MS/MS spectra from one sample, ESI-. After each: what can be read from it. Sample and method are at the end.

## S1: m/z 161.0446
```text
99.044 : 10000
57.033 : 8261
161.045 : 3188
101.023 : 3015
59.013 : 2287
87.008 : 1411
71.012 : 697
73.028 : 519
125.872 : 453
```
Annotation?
Putatively Meglutol (C6H10O5, [M-H]-): CC(O)(CC(=O)O)CC(=O)O. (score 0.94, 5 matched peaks). Observed at 6.7 min. CE 30.
Peak formulas, by exact mass: 57.033 C3H5O-; 59.013 C2H3O2- acetate or sugar cross-ring ion; 73.028 C3H5O2-; 99.044 C5H7O2-; 101.023 C4H5O3- from *C(C)(O)CC(=O)O; 161.045 C6H9O5- (precursor)

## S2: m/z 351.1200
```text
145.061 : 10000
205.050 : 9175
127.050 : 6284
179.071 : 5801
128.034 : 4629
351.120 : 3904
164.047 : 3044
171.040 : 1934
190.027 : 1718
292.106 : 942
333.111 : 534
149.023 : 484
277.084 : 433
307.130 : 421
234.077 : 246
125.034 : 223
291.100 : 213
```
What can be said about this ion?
Composition C16H19N2O7-; not identified further. Observed at 6.6 min. CE 30.
Peak formulas, by exact mass: 127.050 C5H7N2O2-; 128.034 C5H6NO3-; 145.061 C5H9N2O3-; 149.023 C8H5O3-; 171.040 C6H7N2O4-; 179.071 C10H11O3-; 205.050 C11H9O4-; 351.120 C16H19N2O7- (precursor)

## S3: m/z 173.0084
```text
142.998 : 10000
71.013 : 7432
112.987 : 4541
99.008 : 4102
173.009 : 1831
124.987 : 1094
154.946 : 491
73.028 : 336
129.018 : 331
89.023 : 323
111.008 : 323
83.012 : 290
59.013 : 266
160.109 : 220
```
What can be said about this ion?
[M-H]-, C6H6O6, O=C1OC(C(O)CO)C(=O)C1=O, Dehydroascorbic acid [level 2]. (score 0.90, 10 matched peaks). Observed at 7.0 min. CE 30.
Peak formulas, by exact mass: 59.013 C2H3O2- acetate or sugar cross-ring ion; 71.013 C3H3O2-; 73.028 C3H5O2-; 83.012 C4H3O2-; 99.008 C4H3O3-; 111.008 C5H3O3-; 112.987 C4HO4- from *C1OC(=O)C(=O)C1=O; 129.018 C5H5O4-; 142.998 C5H3O5-; 173.009 C6H5O6- (precursor)

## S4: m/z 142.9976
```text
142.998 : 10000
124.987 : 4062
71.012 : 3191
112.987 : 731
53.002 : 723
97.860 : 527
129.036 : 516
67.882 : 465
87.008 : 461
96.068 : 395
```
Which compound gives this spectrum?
Composition C5H3O5-; not identified further. Observed at 7.0 min. CE 30.
Peak formulas, by exact mass: 53.002 C3HO-; 71.012 C3H3O2-; 87.008 C3H3O3-; 112.987 C4HO4-; 142.998 C5H3O5- (precursor)

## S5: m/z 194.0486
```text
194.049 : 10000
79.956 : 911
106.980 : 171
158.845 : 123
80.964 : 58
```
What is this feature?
Best structure, with high confidence: MES, O=S(=O)(O)CCN1CCOCC1 (C6H13NO4S, [M-H]-). Observed at 6.6 min. CE 30.
Peak formulas, by exact mass: 80.964 HO3S-; 106.980 C2H3O3S-; 194.049 C6H12NO4S- (precursor)
Candidates for C6H13NO4S [M-H]-, with the chance of each: 91% MES, O=S(=O)(O)CCN1CCOCC1; 9% other

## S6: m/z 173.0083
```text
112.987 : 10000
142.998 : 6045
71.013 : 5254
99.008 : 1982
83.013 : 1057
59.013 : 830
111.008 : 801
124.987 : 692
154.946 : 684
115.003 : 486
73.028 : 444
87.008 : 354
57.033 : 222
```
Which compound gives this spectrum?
[M-H]- of Dehydroascorbic acid (C6H6O6); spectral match. O=C1OC(C(O)CO)C(=O)C1=O. Observed at 6.6 min. CE 30.
Peak formulas, by exact mass: 57.033 C3H5O-; 59.013 C2H3O2- acetate or sugar cross-ring ion; 71.013 C3H3O2-; 73.028 C3H5O2-; 83.013 C4H3O2-; 87.008 C3H3O3-; 99.008 C4H3O3-; 111.008 C5H3O3-; 112.987 C4HO4- from *C1OC(=O)C(=O)C1=O; 115.003 C4H3O4-; 142.998 C5H3O5-

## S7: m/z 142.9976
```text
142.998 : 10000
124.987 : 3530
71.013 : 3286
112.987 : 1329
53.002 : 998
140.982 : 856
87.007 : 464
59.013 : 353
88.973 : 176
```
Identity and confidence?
Composition C5H3O5-; not identified further. Observed at 6.7 min. CE 30.
Peak formulas, by exact mass: 53.002 C3HO-; 59.013 C2H3O2-; 71.013 C3H3O2-; 87.007 C3H3O3-; 112.987 C4HO4-; 142.998 C5H3O5- (precursor)

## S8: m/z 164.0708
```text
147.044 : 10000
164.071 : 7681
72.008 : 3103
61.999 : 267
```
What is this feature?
C9H10NO2-; most likely C9H11NO2 as [M-H]-. No structure assigned. Observed at 6.9 min. CE 30.
Peak formulas, by exact mass: 72.008 C2H2NO2-; 147.044 C9H7O2-; 164.071 C9H10NO2- (precursor)
Candidates for C9H11NO2 [M-H]-, with the chance of each: 15% Phenylalanine, NC(Cc1ccccc1)C(=O)O; 85% other

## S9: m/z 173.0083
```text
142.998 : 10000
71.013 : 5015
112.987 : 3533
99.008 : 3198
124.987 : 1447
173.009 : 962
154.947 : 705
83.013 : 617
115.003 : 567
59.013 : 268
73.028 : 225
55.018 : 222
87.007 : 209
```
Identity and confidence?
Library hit: Dehydroascorbic acid; C6H6O6; [M-H]-; O=C1OC(C(O)CO)C(=O)C1=O. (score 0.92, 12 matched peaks). Observed at 6.7 min. CE 30.
Peak formulas, by exact mass: 55.018 C3H3O-; 59.013 C2H3O2- acetate or sugar cross-ring ion; 71.013 C3H3O2-; 73.028 C3H5O2-; 83.013 C4H3O2-; 87.007 C3H3O3-; 99.008 C4H3O3-; 112.987 C4HO4- from *C1OC(=O)C(=O)C1=O; 115.003 C4H3O4-; 142.998 C5H3O5-; 173.009 C6H5O6- (precursor)

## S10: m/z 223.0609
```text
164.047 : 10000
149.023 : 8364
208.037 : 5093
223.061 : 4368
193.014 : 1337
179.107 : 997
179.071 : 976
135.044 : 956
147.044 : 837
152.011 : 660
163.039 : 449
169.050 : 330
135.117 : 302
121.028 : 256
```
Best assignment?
Neutral formula C11H12O5 ([M-H]-); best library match Sinapic acid, SMILES COc1cc(C=CC(=O)O)cc(OC)c1O. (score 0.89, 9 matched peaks). Observed at 6.6 min. CE 30.
Peak formulas, by exact mass: 135.044 C8H7O2-; 149.023 C8H5O3-; 163.039 C9H7O3- coumarate; 169.050 C8H9O4-; 179.071 C10H11O3-; 193.014 C9H5O5-; 223.061 C11H11O5- (precursor)

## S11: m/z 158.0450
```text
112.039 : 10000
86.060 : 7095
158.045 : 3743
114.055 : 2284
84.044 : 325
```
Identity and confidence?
Composition C6H8NO4-; not identified further. Observed at 7.0 min. CE 30.
Peak formulas, by exact mass: 86.060 C4H8NO-; 112.039 C5H6NO2-; 114.055 C5H8NO2-; 158.045 C6H8NO4- (precursor)

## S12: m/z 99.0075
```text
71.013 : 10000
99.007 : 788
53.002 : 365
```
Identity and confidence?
Composition C4H3O3-; not identified further. Observed at 6.7 min. CE 30.
Peak formulas, by exact mass: 71.013 C3H3O2-; 99.007 C4H3O3- (precursor)

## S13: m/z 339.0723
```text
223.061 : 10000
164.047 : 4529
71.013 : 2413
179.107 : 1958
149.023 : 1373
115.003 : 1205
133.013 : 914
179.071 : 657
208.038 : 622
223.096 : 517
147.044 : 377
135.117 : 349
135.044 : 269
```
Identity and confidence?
Tentative: Sinapoyl malate (C15H16O9, [M-H]-), COc1cc(C=CC(=O)OC(CC(=O)O)C(=O)O)cc(OC)c1O, or a close isomer. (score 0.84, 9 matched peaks). Observed at 6.6 min. CE 30.
Peak formulas, by exact mass: 71.013 C3H3O2-; 115.003 C4H3O4-; 133.013 C4H5O5-; 147.044 C9H7O2-; 149.023 C8H5O3-; 179.071 C10H11O3-; 223.061 C11H11O5-

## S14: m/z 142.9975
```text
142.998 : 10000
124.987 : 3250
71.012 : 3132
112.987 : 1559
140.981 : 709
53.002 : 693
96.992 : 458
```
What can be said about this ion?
Composition C5H3O5-; not identified further. Observed at 6.7 min. CE 30.
Peak formulas, by exact mass: 53.002 C3HO-; 71.012 C3H3O2-; 96.992 C4HO3-; 112.987 C4HO4-; 142.998 C5H3O5- (precursor)

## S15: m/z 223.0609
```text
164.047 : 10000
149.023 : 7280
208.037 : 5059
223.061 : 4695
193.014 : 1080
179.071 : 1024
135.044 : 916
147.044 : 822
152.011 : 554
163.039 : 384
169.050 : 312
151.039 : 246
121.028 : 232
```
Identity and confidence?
C11H12O5, seen as [M-H]-. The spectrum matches Sinapic acid, COc1cc(C=CC(=O)O)cc(OC)c1O (MSI level 2). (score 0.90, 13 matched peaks) May be an in-source fragment of S13. Observed at 6.6 min. CE 30.
Peak formulas, by exact mass: 121.028 C7H5O2-; 135.044 C8H7O2-; 147.044 C9H7O2-; 149.023 C8H5O3-; 151.039 C8H7O3- from *c1cc(OC)c(O)c(OC)c1; 163.039 C9H7O3- coumarate; 169.050 C8H9O4-; 179.071 C10H11O3-; 193.014 C9H5O5-; 223.061 C11H11O5- (precursor)

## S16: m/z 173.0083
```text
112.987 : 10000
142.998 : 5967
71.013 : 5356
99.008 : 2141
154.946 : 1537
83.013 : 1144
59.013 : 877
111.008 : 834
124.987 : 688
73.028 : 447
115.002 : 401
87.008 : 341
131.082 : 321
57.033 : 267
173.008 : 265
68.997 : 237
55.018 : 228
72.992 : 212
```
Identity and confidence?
Level 2: Dehydroascorbic acid | C6H6O6 | [M-H]- | C(O)C(O)C1OC(=O)C(=O)C1=O. Observed at 6.7 min. CE 30.
Peak formulas, by exact mass: 55.018 C3H3O-; 57.033 C3H5O-; 59.013 C2H3O2- acetate or sugar cross-ring ion; 68.997 C3HO2-; 71.013 C3H3O2-; 72.992 C2HO3-; 73.028 C3H5O2-; 83.013 C4H3O2-; 87.008 C3H3O3-; 99.008 C4H3O3-; 111.008 C5H3O3-; 112.987 C4HO4- from *C1OC(=O)C(=O)C1=O; 115.002 C4H3O4-; 142.998 C5H3O5-; 173.008 C6H5O6- (precursor)

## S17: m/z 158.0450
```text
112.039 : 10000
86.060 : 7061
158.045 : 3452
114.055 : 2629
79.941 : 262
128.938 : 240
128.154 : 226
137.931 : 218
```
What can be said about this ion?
Composition C6H8NO4-; not identified further. Observed at 6.7 min. CE 30.
Peak formulas, by exact mass: 86.060 C4H8NO-; 112.039 C5H6NO2-; 114.055 C5H8NO2-; 158.045 C6H8NO4- (precursor)

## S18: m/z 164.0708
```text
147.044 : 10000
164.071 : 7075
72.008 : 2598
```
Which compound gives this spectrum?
Best structure, with high confidence: Phenylalanine, NC(Cc1ccccc1)C(=O)O (C9H11NO2, [M-H]-). Observed at 6.8 min. CE 30.
Peak formulas, by exact mass: 72.008 C2H2NO2-; 147.044 C9H7O2-; 164.071 C9H10NO2- (precursor)
Candidates for C9H11NO2 [M-H]-, with the chance of each: 97% Phenylalanine, NC(Cc1ccccc1)C(=O)O; 3% other

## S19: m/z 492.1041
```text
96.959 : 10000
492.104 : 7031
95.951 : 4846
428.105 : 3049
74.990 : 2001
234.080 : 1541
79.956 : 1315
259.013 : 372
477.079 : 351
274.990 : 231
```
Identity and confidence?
Level 2: (Methylsulfinyl)octyl glucosinolate | C16H31NO10S3 | [M-H]- | CS(=O)CCCCCCCCC(=NOS(=O)(=O)O)SC1OC(CO)C(O)C(O)C1O. Observed at 6.6 min. CE 30.
Peak formulas, by exact mass: 74.990 C2H3OS-; 96.959 HO4S- hydrogen sulfate; 234.080 C9H16NO4S-; 274.990 C6H11O8S2-; 492.104 C16H30NO10S3- (precursor)

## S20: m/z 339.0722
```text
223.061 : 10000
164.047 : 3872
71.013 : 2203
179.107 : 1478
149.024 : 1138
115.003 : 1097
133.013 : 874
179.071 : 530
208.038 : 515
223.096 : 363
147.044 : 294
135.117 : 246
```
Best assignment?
C15H16O9, seen as [M-H]-. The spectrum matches Sinapoyl malate, COc1cc(C=CC(=O)OC(CC(=O)O)C(=O)O)cc(OC)c1O (MSI level 2). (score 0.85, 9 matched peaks). Observed at 6.7 min. CE 30.
Peak formulas, by exact mass: 71.013 C3H3O2-; 115.003 C4H3O4- from *C(CC(=O)O)C(=O)O; 133.013 C4H5O5- from *OC(CC(=O)O)C(=O)O; 147.044 C9H7O2-; 149.024 C8H5O3-; 179.071 C10H11O3- from *C=Cc1cc(OC)c(O)c(OC)c1; 223.061 C11H11O5- from *OC(=O)C=Cc1cc(OC)c(O)c(OC)c1

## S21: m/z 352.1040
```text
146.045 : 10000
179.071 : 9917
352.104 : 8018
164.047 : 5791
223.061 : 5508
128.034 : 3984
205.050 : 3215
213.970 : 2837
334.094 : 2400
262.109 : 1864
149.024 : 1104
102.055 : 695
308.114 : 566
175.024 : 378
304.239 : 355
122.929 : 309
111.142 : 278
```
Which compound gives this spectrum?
C16H18NO8-; most likely C16H19NO8 as [M-H]-. No structure assigned. Class: Carboxylic acids and derivatives. Observed at 7.0 min. CE 30.
Peak formulas, by exact mass: 102.055 C4H8NO2-; 128.034 C5H6NO3-; 146.045 C5H8NO4-; 149.024 C8H5O3-; 179.071 C10H11O3-; 205.050 C11H9O4-; 223.061 C11H11O5-; 352.104 C16H18NO8- (precursor)
Candidates for C16H19NO8 [M-H]-, with the chance of each: 19% COc1cc(C=CC(=O)NC(CCC(=O)O)C(=O)O)cc(OC)c1O (in silico); 81% other

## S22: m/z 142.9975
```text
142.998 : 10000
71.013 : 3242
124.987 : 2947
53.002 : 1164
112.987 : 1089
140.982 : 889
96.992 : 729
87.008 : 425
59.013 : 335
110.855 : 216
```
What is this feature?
Composition C5H3O5-; not identified further. Observed at 6.6 min. CE 30.
Peak formulas, by exact mass: 53.002 C3HO-; 59.013 C2H3O2-; 71.013 C3H3O2-; 87.008 C3H3O3-; 96.992 C4HO3-; 112.987 C4HO4-; 142.998 C5H3O5- (precursor)

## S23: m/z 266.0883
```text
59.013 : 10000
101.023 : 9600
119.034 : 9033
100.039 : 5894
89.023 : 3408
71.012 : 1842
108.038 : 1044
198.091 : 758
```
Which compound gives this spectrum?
Putatively N-acetylglucosamine (C8H15NO6, [M+HCOO]-): C1(CO)OC(O)C(N=C(C)O)C(O)C1O Ambiguous: N-Acetyl-D-Mannosamine (CC(O)=NC(C=O)C(O)C(O)C(O)CO) fits too. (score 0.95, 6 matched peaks). Observed at 7.0 min. CE 30.
Peak formulas, by exact mass: 59.013 C2H3O2-; 71.012 C3H3O2-; 89.023 C3H5O3-; 100.039 C4H6NO2-; 101.023 C4H5O3-; 119.034 C4H7O4-

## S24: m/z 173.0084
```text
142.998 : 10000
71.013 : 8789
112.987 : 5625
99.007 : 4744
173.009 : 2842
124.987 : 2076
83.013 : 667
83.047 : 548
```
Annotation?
Neutral formula C6H6O6 ([M-H]-); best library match Dehydroascorbic acid, SMILES O=C1OC(C(O)CO)C(=O)C1=O. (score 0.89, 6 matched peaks). Observed at 7.0 min. CE 30.
Peak formulas, by exact mass: 71.013 C3H3O2-; 83.013 C4H3O2-; 99.007 C4H3O3-; 112.987 C4HO4- from *C1OC(=O)C(=O)C1=O; 142.998 C5H3O5-; 173.009 C6H5O6- (precursor)

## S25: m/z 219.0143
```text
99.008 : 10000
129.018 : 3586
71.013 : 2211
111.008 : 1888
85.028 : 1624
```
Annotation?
Composition C7H7O8-; not identified further. Observed at 6.8 min. CE 30.
Peak formulas, by exact mass: 71.013 C3H3O2-; 85.028 C4H5O2-; 99.008 C4H3O3-; 111.008 C5H3O3-; 129.018 C5H5O4-

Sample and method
Organism or sample type: Arabidopsis thaliana
Mass spectrometer: Thermo Q Exactive HF hybrid Orbitrap
This injection: method: HILIC amide, negative mode; material: plant tissue
Project: Arabidopsis Nit1 knockout metabolomics
